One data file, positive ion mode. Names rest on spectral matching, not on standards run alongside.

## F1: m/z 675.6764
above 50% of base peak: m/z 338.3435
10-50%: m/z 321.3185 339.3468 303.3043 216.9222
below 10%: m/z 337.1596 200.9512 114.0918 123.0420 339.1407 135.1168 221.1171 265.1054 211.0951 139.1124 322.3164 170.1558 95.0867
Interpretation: The ion is C44H87N2O2+. Likely class: Fatty Acyls. Confidence 0.99. Observed at 555 s.
Peaks:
m/z 338.3435 C22H44NO+
m/z 321.3185 C22H41O+
m/z 303.3043 C22H39+
m/z 170.1558 C10H20NO+
m/z 139.1124 C9H15O+
m/z 135.1168 C10H15+
m/z 114.0918 C6H12NO+
m/z 95.0867 C7H11+

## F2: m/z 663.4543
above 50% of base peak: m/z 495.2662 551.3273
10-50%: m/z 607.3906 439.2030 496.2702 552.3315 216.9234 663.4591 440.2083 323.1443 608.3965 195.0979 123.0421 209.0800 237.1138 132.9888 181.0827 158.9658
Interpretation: Level 3: C42H63O4P | [M+H]+ | Tris(2,4-di-tert-butylphenyl)phosphate or isomer | c1(OP(=O)(Oc2ccc(C(C)(C)C)cc2C(C)(C)C)Oc2ccc(C(C)(C)C)cc2C(C)(C)C)ccc(C(C)(C)C)cc1C(C)(C)C. Observed at 676 s.
Peaks:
m/z 663.4591 C42H64O4P+ (precursor)
m/z 607.3906 C38H56O4P+ (loss of C4H8)
m/z 551.3273 C34H48O4P+ (loss of C8H16)
m/z 495.2662 C30H40O4P+ (loss of C12H24)
m/z 439.2030 C26H32O4P+

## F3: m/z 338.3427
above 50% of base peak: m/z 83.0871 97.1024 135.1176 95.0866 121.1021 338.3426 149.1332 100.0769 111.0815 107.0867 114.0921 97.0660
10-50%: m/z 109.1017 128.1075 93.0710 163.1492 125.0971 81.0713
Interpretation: The ion is C22H44NO+. Likely class: Fatty Acyls. Confidence 1.00. Observed at 553 s.
Peaks:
m/z 338.3426 C22H44NO+ (precursor)
m/z 163.1492 C12H19+ (loss of C10H25NO)
m/z 149.1332 C11H17+ (loss of C11H27NO)
m/z 135.1176 C10H15+
m/z 128.1075 C7H14NO+
m/z 125.0971 C8H13O+
m/z 121.1021 C9H13+
m/z 114.0921 C6H12NO+
m/z 111.0815 C7H11O+
m/z 109.1017 C8H13+
m/z 107.0867 C8H11+
m/z 100.0769 C5H10NO+
m/z 97.1024 C7H13+
m/z 97.0660 C6H9O+
m/z 95.0866 C7H11+
m/z 93.0710 C7H9+
m/z 83.0871 C6H11+
m/z 81.0713 C6H9+

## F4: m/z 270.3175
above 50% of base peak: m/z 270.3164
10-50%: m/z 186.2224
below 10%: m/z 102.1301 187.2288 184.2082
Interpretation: The ion is C18H40N+. Likely class: Organonitrogen compounds. Confidence 1.00. Observed at 373 s.
Peaks:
m/z 270.3164 C18H40N+ (precursor)
m/z 186.2224 C12H28N+ (loss of C6H12)

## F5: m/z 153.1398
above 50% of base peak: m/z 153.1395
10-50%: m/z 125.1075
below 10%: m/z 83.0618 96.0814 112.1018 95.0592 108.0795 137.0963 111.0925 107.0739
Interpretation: The ion is C9H17N2+. Likely class: Azepanes. Confidence 1.00. Observed at 727 s.
Peaks:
m/z 153.1395 C9H17N2+ (precursor)
m/z 125.1075 C7H13N2+ (loss of C2H4)
m/z 111.0925 C6H11N2+ (loss of C3H6)
m/z 96.0814 C6H10N+ (loss of C3H7N)
m/z 95.0592 C5H7N2+ (loss of C4H10)
m/z 83.0618 C4H7N2+ (loss of C5H10)

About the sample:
Instrument: maXis
This injection: run type: blank; method: maXis LC-MS/MS
Title: Seaweed Digestion Cultures
